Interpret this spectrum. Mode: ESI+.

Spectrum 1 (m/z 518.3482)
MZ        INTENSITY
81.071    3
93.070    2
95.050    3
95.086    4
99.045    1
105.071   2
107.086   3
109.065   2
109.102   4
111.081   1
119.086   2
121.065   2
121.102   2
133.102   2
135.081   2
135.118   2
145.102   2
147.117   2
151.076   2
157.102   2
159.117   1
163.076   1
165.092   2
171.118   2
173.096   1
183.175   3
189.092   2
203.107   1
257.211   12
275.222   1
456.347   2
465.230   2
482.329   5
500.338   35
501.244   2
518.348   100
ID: The ion is C30H48NO6+. Confidence 1.00. tR 521 s.
Peak assignments: 518.348 C30H48NO6+ precursor | 500.338 C30H46NO5+ loss of H2O | 482.329 C30H44NO4+ loss of 2 H2O | 275.222 C15H31O4+ | 257.211 C15H29O3+ | 203.107 C13H15O2+ | 189.092 C12H13O2+ | 183.175 C12H23O+ | 173.096 C12H13O+ | 171.118 C13H15+ | 165.092 C10H13O2+ | 163.076 C10H11O2+ | 159.117 C12H15+ | 157.102 C12H13+ | 151.076 C9H11O2+ | 147.117 C11H15+ | 135.118 C10H15+ | 135.081 C9H11O+ | 121.102 C9H13+ | 121.065 C8H9O+ | 119.086 C9H11+ | 111.081 C7H11O+ | 109.102 C8H13+ | 109.065 C7H9O+ | 107.086 C8H11+ | 105.071 C8H9+ | 99.045 C5H7O2+ | 95.086 C7H11+ | 95.050 C6H7O+ | 93.070 C7H9+ | 81.071 C6H9+

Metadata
Source given for the study: environmental samples
Mass spectrometer: Q Exactive
Study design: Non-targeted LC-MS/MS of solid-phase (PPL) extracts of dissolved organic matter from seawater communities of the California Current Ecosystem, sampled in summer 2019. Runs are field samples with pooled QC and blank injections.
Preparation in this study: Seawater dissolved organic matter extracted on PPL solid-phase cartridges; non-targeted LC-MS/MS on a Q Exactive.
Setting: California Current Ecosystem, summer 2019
Extract: PPL solid-phase extraction
Material: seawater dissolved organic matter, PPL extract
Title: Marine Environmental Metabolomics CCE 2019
